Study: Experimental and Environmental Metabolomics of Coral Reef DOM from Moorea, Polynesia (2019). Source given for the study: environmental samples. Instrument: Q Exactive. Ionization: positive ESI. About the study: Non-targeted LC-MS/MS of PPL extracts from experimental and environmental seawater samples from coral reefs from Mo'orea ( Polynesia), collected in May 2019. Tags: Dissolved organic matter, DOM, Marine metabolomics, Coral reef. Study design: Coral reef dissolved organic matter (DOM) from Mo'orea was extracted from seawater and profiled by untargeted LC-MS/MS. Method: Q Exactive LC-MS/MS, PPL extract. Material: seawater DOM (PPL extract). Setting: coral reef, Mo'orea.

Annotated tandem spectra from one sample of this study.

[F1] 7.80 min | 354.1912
dominant at m/z 291.160 [C17H23O4+ (CH5NO2 lost)] / 319.154 [C18H23O5+ (H2O + NH3 lost)] / 319.191 / 337.165 [C18H25O6+ (NH3 lost)].
major at m/z 87.081 [C5H11O+] / 259.134 [C16H19O3+ (C2H9NO3 lost)] / 273.149 [C17H21O3+ (CH7NO3 lost)] / 273.185 / 301.180 / 337.202.
Annotation: Ion C18H28NO6+, likely [M+NH4]+ of C18H24O6; structure open. Estimated probability 0.94.

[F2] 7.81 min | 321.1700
dominant at m/z 303.160 [C18H23O4+ (H2O lost)] / 321.171 [C18H25O5+ precursor].
major at m/z 119.086 [C9H11+] / 145.101 [C11H13+] / 157.101 [C12H13+] / 243.138 [C16H19O2+ (C2H6O3 lost)] / 257.154 [C17H21O2+ (CH2O2 + H2O lost)] / 275.165 [C17H23O3+ (CH2O2 lost)] / 285.150 [C18H21O3+ (2 H2O lost)] / 303.197.
Annotation: Ion C18H25O5+, likely [M+H]+ of C18H24O5; structure open. Estimated probability 0.90.

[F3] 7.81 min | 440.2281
dominant at m/z 391.176 [C21H27O7+ (CH7NO lost)] / 405.190 [C22H29O7+ (H2O + NH3 lost)].
major at m/z 327.160 [C20H23O4+] / 345.170 [C20H25O5+ (C2H9NO3 lost)] / 359.186 [C21H27O5+ (CH7NO3 lost)] / 363.181 [C20H27O6+ (C2H7NO2 lost)] / 373.165 [C21H25O6+ (CH9NO2 lost)] / 377.196 [C21H29O6+ (CH5NO2 lost)] / 387.178 / 423.205.
Annotation: Ion C22H34NO8+, likely [M+NH4]+ of C22H30O8; structure open. Estimated probability 0.98.

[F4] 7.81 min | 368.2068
dominant at m/z 333.170 [C19H25O5+ (H2O + NH3 lost)] / 351.181 [C19H27O6+ (NH3 lost)].
major at m/z 259.170 [C17H23O2+] / 273.149 [C17H21O3+ (C2H9NO3 lost)] / 287.165 [C18H23O3+ (CH7NO3 lost)] / 305.175 [C18H25O4+ (CH5NO2 lost)] / 315.159 [C19H23O4+ (2 H2O + NH3 lost)] / 315.196 / 319.154 [C18H23O5+ (CH7NO lost)] / 333.207.
Annotation: Ion C19H30NO6+, likely [M+NH4]+ of C19H26O6; structure open. Estimated probability 0.97.

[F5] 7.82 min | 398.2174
dominant at m/z 363.181 [C20H27O6+ (H2O + NH3 lost)].
major at m/z 285.149 [C18H21O3+] / 303.159 [C18H23O4+ (C2H9NO3 lost)] / 317.175 [C19H25O4+ (CH7NO3 lost)] / 321.170 [C18H25O5+ (C2H7NO2 lost)] / 331.154 [C19H23O5+ (CH9NO2 lost)] / 335.186 [C19H27O5+ (CH5NO2 lost)] / 345.170 [C20H25O5+ (2 H2O + NH3 lost)] / 349.165 [C19H25O6+ (CH7NO lost)] / 381.192 [C20H29O7+ (NH3 lost)].
Annotation: Ion C20H32NO7+, likely [M+NH4]+ of C20H28O7; structure open. Estimated probability 0.98.

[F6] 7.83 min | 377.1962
dominant at m/z 81.070 [C6H9+] / 377.196 [C21H29O6+ precursor].
major at m/z 107.086 [C8H11+] / 119.086 [C9H11+] / 133.101 [C10H13+] / 145.101 [C11H13+] / 157.101 [C12H13+] / 161.097 [C11H13O+] / 341.175 [C21H25O4+ (2 H2O lost)] / 359.186 [C21H27O5+ (H2O lost)].
Annotation: The ion is C21H29O6+. Estimated probability 1.00.

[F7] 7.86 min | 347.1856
dominant at m/z 347.186 [C20H27O5+ precursor].
major at m/z 269.154 [C18H21O2+ (C2H6O3 lost)] / 283.170 [C19H23O2+ (CH2O2 + H2O lost)] / 301.180 [C19H25O3+ (CH2O2 lost)] / 311.165 [C20H23O3+ (2 H2O lost)] / 329.175 [C20H25O4+ (H2O lost)].
minor at m/z 107.086 [C8H11+] / 145.101 [C11H13+] / 157.101 [C12H13+] / 287.165 [C18H23O3+ (C2H4O2 lost)].
Annotation: The ion is C20H27O5+. Estimated probability 1.00.

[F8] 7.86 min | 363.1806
dominant at m/z 345.171 [C20H25O5+ (H2O lost)] / 363.181 [C20H27O6+ precursor].
major at m/z 171.117 [C13H15+] / 257.153 [C17H21O2+] / 271.170 [C18H23O2+ (C2H4O4 lost)] / 285.150 [C18H21O3+ (C2H6O3 lost)] / 299.165 [C19H23O3+ (CH2O2 + H2O lost)] / 317.176 [C19H25O4+ (CH2O2 lost)] / 327.160 / 345.208.
Annotation: Ion C20H27O6+, likely [M+H]+ of C20H26O6; structure open. Estimated probability 0.92.

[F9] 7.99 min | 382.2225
dominant at m/z 347.186 [C20H27O5+ (H2O + NH3 lost)].
major at m/z 301.180 [C19H25O3+ (CH7NO3 lost)] / 307.154 [C17H23O5+ (C3H9NO lost)] / 319.154 [C18H23O5+ (C2H9NO lost)] / 319.191 [C19H27O4+ (CH5NO2 lost)] / 329.175 [C20H25O4+ (2 H2O + NH3 lost)] / 365.159 / 365.197 [C20H29O6+ (NH3 lost)].
minor at m/z 287.165 [C18H23O3+ (C2H9NO3 lost)] / 347.148.
Annotation: Ion C20H32NO6+, likely [M+NH4]+ of C20H28O6; structure open. Estimated probability 0.99.

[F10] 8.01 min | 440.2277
dominant at m/z 440.227 [C22H34NO8+ precursor].
major at m/z 391.175 [C21H27O7+ (CH7NO lost)] / 405.190 [C22H29O7+ (H2O + NH3 lost)].
minor at m/z 107.086 [C8H11+] / 327.160 [C20H23O4+] / 345.171 [C20H25O5+ (C2H9NO3 lost)] / 359.186 [C21H27O5+ (CH7NO3 lost)] / 377.197 [C21H29O6+ (CH5NO2 lost)] / 387.176 / 423.205.
Annotation: The ion is C22H34NO8+. Estimated probability 1.00.

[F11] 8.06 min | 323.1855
dominant at m/z 145.101 [C11H13+] / 159.117 [C12H15+] / 185.133 [C14H17+] / 227.143 [C16H19O+ (C2H8O4 lost)] / 231.102 / 245.154 [C16H21O2+ (C2H6O3 lost)] / 255.138 [C17H19O2+ (CH8O3 lost)] / 273.149 [C17H21O3+ (CH6O2 lost)] / 287.165 [C18H23O3+ (2 H2O lost)] / 305.175 [C18H25O4+ (H2O lost)].
Annotation: The ion is C18H27O5+. Estimated probability 1.00.

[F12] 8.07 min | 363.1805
dominant at m/z 363.180 [C20H27O6+ precursor].
major at m/z 83.049 [C5H7O+] / 107.086 [C8H11+] / 133.101 [C10H13+] / 197.133 [C15H17+] / 257.154 [C17H21O2+] / 285.149 [C18H21O3+ (C2H6O3 lost)] / 299.165 [C19H23O3+ (CH2O2 + H2O lost)] / 327.159 [C20H23O4+ (2 H2O lost)] / 345.170 [C20H25O5+ (H2O lost)].
Annotation: The ion is C20H27O6+. Estimated probability 1.00.

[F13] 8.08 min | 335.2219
dominant at m/z 317.212 [C20H29O3+ (H2O lost)].
major at m/z 95.086 [C7H11+] / 173.133 [C13H17+] / 205.123 [C13H17O2+] / 219.138 [C14H19O2+] / 243.138 / 299.201 [C20H27O2+ (2 H2O lost)] / 305.211 [C19H29O3+ (CH2O lost)] / 317.175 / 335.222 [C20H31O4+ precursor].
Annotation: The ion is C20H31O4+. Estimated probability 1.00.

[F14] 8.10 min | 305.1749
dominant at m/z 305.175 [C18H25O4+ precursor].
major at m/z 151.076 [C9H11O2+] / 287.165 [C18H23O3+ (H2O lost)].
minor at m/z 157.101 [C12H13+] / 159.117 [C12H15+] / 163.075 [C10H11O2+] / 171.117 [C13H15+] / 189.128 [C13H17O+] / 245.154 [C16H21O2+ (C2H4O2 lost)] / 259.169 [C17H23O2+ (CH2O2 lost)].
Annotation: The ion is C18H25O4+. Estimated probability 1.00.

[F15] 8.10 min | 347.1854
dominant at m/z 347.186 [C20H27O5+ precursor].
major at m/z 329.174 [C20H25O4+ (H2O lost)].
minor at m/z 145.101 [C11H13+] / 159.117 [C12H15+] / 171.117 [C13H15+] / 269.153 [C18H21O2+ (C2H6O3 lost)] / 283.169 [C19H23O2+ (CH2O2 + H2O lost)] / 287.164 [C18H23O3+ (C2H4O2 lost)] / 301.180 [C19H25O3+ (CH2O2 lost)] / 311.164 [C20H23O3+ (2 H2O lost)].
Annotation: The ion is C20H27O5+. Estimated probability 1.00.

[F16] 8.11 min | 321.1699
dominant at m/z 257.154 [C17H21O2+ (CH2O2 + H2O lost)] / 303.159 [C18H23O4+ (H2O lost)] / 321.170 [C18H25O5+ precursor].
major at m/z 119.086 [C9H11+] / 159.117 [C12H15+] / 215.143 [C15H19O+] / 243.138 [C16H19O2+ (C2H6O3 lost)] / 261.149 [C16H21O3+ (C2H4O2 lost)] / 275.165 [C17H23O3+ (CH2O2 lost)] / 303.196.
Annotation: Ion C18H25O5+, likely [M+H]+ of C18H24O5; structure open. Estimated probability 0.90.

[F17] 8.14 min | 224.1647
dominant at m/z 206.154 [C13H20NO+ (H2O lost)] / 224.165 [C13H22NO2+ precursor].
minor at m/z 164.107 [C10H14NO+ (C3H8O lost)].
trace at m/z 136.076 / 150.091 [C9H12NO+ (C4H10O lost)] / 152.107 [C9H14NO+ (C4H8O lost)] / 163.099 / 178.123 [C11H16NO+ (C2H6O lost)] / 180.138.
Annotation: The ion is C13H22NO2+. Estimated probability 1.00.

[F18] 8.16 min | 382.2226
dominant at m/z 347.186 [C20H27O5+ (H2O + NH3 lost)].
major at m/z 301.180 [C19H25O3+ (CH7NO3 lost)] / 365.197 [C20H29O6+ (NH3 lost)].
minor at m/z 147.117 [C11H15+] / 217.123 [C14H17O2+] / 273.185 [C18H25O2+] / 283.169 [C19H23O2+ (CH9NO4 lost)] / 291.195 [C18H27O3+ (C2H5NO3 lost)] / 319.190 / 329.175 [C20H25O4+ (2 H2O + NH3 lost)].
Annotation: Ion C20H32NO6+, likely [M+NH4]+ of C20H28O6; structure open. Estimated probability 1.00.

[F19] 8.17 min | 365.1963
dominant at m/z 347.186 [C20H27O5+ (H2O lost)].
major at m/z 107.086 [C8H11+] / 133.101 [C10H13+] / 159.117 [C12H15+] / 217.122 [C14H17O2+] / 273.185 [C18H25O2+ (C2H4O4 lost)] / 287.165 [C18H23O3+ (C2H6O3 lost)] / 301.180 [C19H25O3+ (CH2O2 + H2O lost)] / 329.175 [C20H25O4+ (2 H2O lost)] / 365.196 [C20H29O6+ precursor].
Annotation: The ion is C20H29O6+. Estimated probability 1.00.

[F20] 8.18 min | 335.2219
dominant at m/z 317.211 [C20H29O3+ (H2O lost)].
major at m/z 95.086 [C7H11+] / 173.133 [C13H17+] / 205.122 [C13H17O2+] / 217.123 [C14H17O2+] / 219.138 [C14H19O2+] / 243.138 / 299.201 [C20H27O2+ (2 H2O lost)] / 305.211 [C19H29O3+ (CH2O lost)] / 335.222 [C20H31O4+ precursor].
Annotation: Ion C20H31O4+, likely [M+H]+ of C20H30O4; structure open. Estimated probability 0.83.

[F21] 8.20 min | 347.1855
dominant at m/z 347.186 [C20H27O5+ precursor].
major at m/z 329.175 [C20H25O4+ (H2O lost)].
minor at m/z 119.086 [C9H11+] / 157.102 [C12H13+] / 269.154 [C18H21O2+ (C2H6O3 lost)] / 283.170 [C19H23O2+ (CH2O2 + H2O lost)] / 287.165 [C18H23O3+ (C2H4O2 lost)] / 291.123 [C16H19O5+ (C4H8 lost)] / 301.180 [C19H25O3+ (CH2O2 lost)] / 311.165 [C20H23O3+ (2 H2O lost)].
Annotation: The ion is C20H27O5+. Estimated probability 1.00.

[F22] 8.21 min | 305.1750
dominant at m/z 145.101 [C11H13+] / 157.101 [C12H13+] / 287.164 [C18H23O3+ (H2O lost)] / 305.175 [C18H25O4+ precursor].
major at m/z 81.070 [C6H9+] / 105.070 [C8H9+] / 159.117 [C12H15+] / 171.117 [C13H15+] / 183.117 [C14H15+] / 245.154 [C16H21O2+ (C2H4O2 lost)].
Annotation: The ion is C18H25O4+. Estimated probability 1.00.

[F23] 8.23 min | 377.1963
dominant at m/z 81.070 [C6H9+] / 377.196 [C21H29O6+ precursor].
major at m/z 133.101 [C10H13+] / 145.101 [C11H13+] / 157.101 [C12H13+] / 171.117 [C13H15+] / 313.180 [C20H25O3+ (CH2O2 + H2O lost)] / 359.186 [C21H27O5+ (H2O lost)].
minor at m/z 119.085 [C9H11+] / 299.165 [C19H23O3+ (C2H6O3 lost)].
Annotation: The ion is C21H29O6+. Estimated probability 1.00.

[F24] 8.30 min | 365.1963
dominant at m/z 107.086 [C8H11+] / 329.175 [C20H25O4+ (2 H2O lost)] / 347.186 [C20H27O5+ (H2O lost)] / 365.196 [C20H29O6+ precursor].
major at m/z 95.086 [C7H11+] / 123.081 [C8H11O+] / 159.117 [C12H15+] / 171.117 [C13H15+] / 287.165 [C18H23O3+ (C2H6O3 lost)] / 301.180 [C19H25O3+ (CH2O2 + H2O lost)].
Annotation: The ion is C20H29O6+. Estimated probability 1.00.

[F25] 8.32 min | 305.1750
dominant at m/z 287.165 [C18H23O3+ (H2O lost)] / 305.175 [C18H25O4+ precursor].
major at m/z 157.101 [C12H13+] / 161.096 [C11H13O+] / 163.075 / 171.117 [C13H15+] / 185.132 [C14H17+] / 201.127 [C14H17O+] / 245.154 [C16H21O2+ (C2H4O2 lost)] / 259.170 [C17H23O2+ (CH2O2 lost)].
Annotation: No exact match. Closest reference: parthenolide, C=C1C(=O)OC2C1CCC(C)=CCCC1(C)OC21 ([M+H]+ 249.1485), shifted by +56.0262 (+C3H4O). (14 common, 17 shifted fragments) Ion C18H25O4+, neutral C18H24O4. The link is tentative.

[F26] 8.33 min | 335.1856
dominant at m/z 317.175 [C19H25O4+ (H2O lost)] / 317.212 / 335.185 [C19H27O5+ precursor].
major at m/z 95.086 [C7H11+] / 121.101 [C9H13+] / 145.101 [C11H13+] / 159.117 [C12H15+] / 243.138 [C16H19O2+ (C3H8O3 lost)] / 257.154 [C17H21O2+ (C2H6O3 lost)] / 303.160 [C18H23O4+ (CH4O lost)].
Annotation: The ion is C19H27O5+. Estimated probability 1.00.

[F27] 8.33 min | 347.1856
dominant at m/z 329.175 [C20H25O4+ (H2O lost)] / 347.185 [C20H27O5+ precursor].
major at m/z 107.086 [C8H11+] / 121.101 [C9H13+] / 133.101 [C10H13+] / 137.096 [C9H13O+] / 149.096 [C10H13O+] / 179.107 [C11H15O2+] / 217.159 [C15H21O+] / 283.170 [C19H23O2+ (CH2O2 + H2O lost)].
Annotation: The ion is C20H27O5+. Estimated probability 1.00.

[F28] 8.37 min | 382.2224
dominant at m/z 333.170 [C19H25O5+ (CH7NO lost)] / 347.187 [C20H27O5+ (H2O + NH3 lost)] / 365.198.
major at m/z 259.169 [C17H23O2+] / 269.154 [C18H21O2+] / 287.165 [C18H23O3+ (C2H9NO3 lost)] / 301.181 [C19H25O3+ (CH7NO3 lost)] / 315.160 [C19H23O4+ (CH9NO2 lost)] / 319.192 / 329.176 [C20H25O4+ (2 H2O + NH3 lost)].
Annotation: Ion C20H32NO6+, likely [M+NH4]+ of C20H28O6; structure open. Estimated probability 0.98.

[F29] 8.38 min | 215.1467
dominant at m/z 215.147 [C12H23OS+ precursor].
minor at m/z 77.006 [C2H5OS+] / 81.070 [C6H9+] / 83.086 [C6H11+] / 95.086 [C7H11+] / 109.101 [C8H13+].
trace at m/z 91.021 [C3H7OS+] / 97.101 [C7H13+] / 123.117 [C9H15+ (C3H8OS lost)] / 165.164 [C12H21+ (H2OS lost)].
Annotation: Ion C12H23OS+, likely [M+H]+ of C12H22OS; structure open. Estimated probability 0.91.

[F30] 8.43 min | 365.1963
dominant at m/z 107.086 [C8H11+] / 119.086 [C9H11+] / 145.101 [C11H13+] / 159.117 [C12H15+] / 287.165 [C18H23O3+ (C2H6O3 lost)] / 301.180 [C19H25O3+ (CH2O2 + H2O lost)] / 329.175 [C20H25O4+ (2 H2O lost)] / 347.186 [C20H27O5+ (H2O lost)] / 348.188 / 365.196 [C20H29O6+ precursor].
Annotation: The ion is C20H29O6+. Estimated probability 1.00.

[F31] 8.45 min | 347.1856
dominant at m/z 329.176 [C20H25O4+ (H2O lost)] / 347.186 [C20H27O5+ precursor].
major at m/z 269.155 [C18H21O2+ (C2H6O3 lost)] / 283.171 [C19H23O2+ (CH2O2 + H2O lost)] / 287.165 [C18H23O3+ (C2H4O2 lost)] / 301.181 [C19H25O3+ (CH2O2 lost)] / 311.165 [C20H23O3+ (2 H2O lost)].
minor at m/z 107.086 [C8H11+] / 119.086 [C9H11+] / 133.101 [C10H13+].
Annotation: The ion is C20H27O5+. Estimated probability 1.00.

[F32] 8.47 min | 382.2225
dominant at m/z 347.186 [C20H27O5+ (H2O + NH3 lost)] / 365.197 [C20H29O6+ (NH3 lost)].
major at m/z 159.117 [C12H15+] / 185.133 [C14H17+] / 287.164 [C18H23O3+ (C2H9NO3 lost)] / 297.185 / 301.180 [C19H25O3+ (CH7NO3 lost)] / 319.191 [C19H27O4+ (CH5NO2 lost)] / 329.175 [C20H25O4+ (2 H2O + NH3 lost)] / 333.170 [C19H25O5+ (CH7NO lost)].
Annotation: Ion C20H32NO6+, likely [M+NH4]+ of C20H28O6; structure open. Estimated probability 0.97.

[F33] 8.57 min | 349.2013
dominant at m/z 331.191 [C20H27O4+ (H2O lost)] / 349.201 [C20H29O5+ precursor].
major at m/z 95.086 [C7H11+] / 107.086 [C8H11+] / 119.086 [C9H11+] / 145.102 [C11H13+] / 161.096 [C11H13O+] / 271.169 [C18H23O2+ (C2H6O3 lost)] / 285.185 [C19H25O2+ (CH2O2 + H2O lost)] / 313.180 [C20H25O3+ (2 H2O lost)].
Annotation: The ion is C20H29O5+. Estimated probability 1.00.

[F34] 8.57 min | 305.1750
dominant at m/z 287.165 [C18H23O3+ (H2O lost)] / 305.175 [C18H25O4+ precursor].
major at m/z 119.086 [C9H11+] / 159.117 [C12H15+] / 171.117 [C13H15+] / 227.143 [C16H19O+ (C2H6O3 lost)] / 241.159 [C17H21O+ (CH2O2 + H2O lost)] / 245.154 [C16H21O2+ (C2H4O2 lost)] / 259.170 [C17H23O2+ (CH2O2 lost)] / 269.154 [C18H21O2+ (2 H2O lost)].
Annotation: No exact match. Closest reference: parthenolide, C=C1C(=O)OC2C1CCC(C)=CCCC1(C)OC21 ([M+H]+ 249.1485), shifted by +56.0262 (+C3H4O). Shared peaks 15, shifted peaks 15. Formula C18H24O4, [M+H]+. The formula is firmer than the structure.

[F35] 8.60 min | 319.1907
dominant at m/z 301.180 [C19H25O3+ (H2O lost)] / 319.191 [C19H27O4+ precursor].
major at m/z 95.086 [C7H11+] / 145.101 [C11H13+] / 163.112 [C11H15O+] / 283.170 [C19H23O2+ (2 H2O lost)].
minor at m/z 93.070 [C7H9+] / 121.101 [C9H13+] / 157.101 [C12H13+] / 259.170 [C17H23O2+ (C2H4O2 lost)].
Annotation: The ion is C19H27O4+. Estimated probability 1.00.

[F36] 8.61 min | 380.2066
dominant at m/z 208.134 [C12H18NO2+] / 299.164 [C19H23O3+ (CH7NO3 lost)] / 317.175 [C19H25O4+ (CH5NO2 lost)] / 345.170 [C20H25O5+ (H2O + NH3 lost)] / 363.180 [C20H27O6+ (NH3 lost)].
major at m/z 241.159 [C17H21O+] / 243.139 [C16H19O2+] / 271.169 [C18H23O2+] / 285.149 [C18H21O3+ (C2H9NO3 lost)] / 331.154 [C19H23O5+ (CH7NO lost)].
Annotation: The ion is C20H30NO6+. Estimated probability 1.00.

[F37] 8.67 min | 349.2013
dominant at m/z 331.191 [C20H27O4+ (H2O lost)] / 349.202 [C20H29O5+ precursor].
major at m/z 95.086 [C7H11+] / 107.086 [C8H11+] / 119.086 [C9H11+] / 121.101 [C9H13+] / 159.117 [C12H15+] / 271.170 [C18H23O2+ (C2H6O3 lost)] / 285.185 [C19H25O2+ (CH2O2 + H2O lost)] / 313.180 [C20H25O3+ (2 H2O lost)].
Annotation: Ion C20H29O5+, likely [M+H]+ of C20H28O5; structure open. Estimated probability 0.88.

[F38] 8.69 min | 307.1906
dominant at m/z 307.191 [C18H27O4+ precursor].
major at m/z 167.070 [C9H11O3+] / 182.094 [C10H14O3+•].
minor at m/z 107.086 [C8H11+] / 121.101 [C9H13+] / 139.076 [C8H11O2+] / 145.101 [C11H13+] / 159.117 [C12H15+] / 187.112 [C13H15O+] / 289.180 [C18H25O3+ (H2O lost)].
Annotation: The ion is C18H27O4+. Estimated probability 1.00.
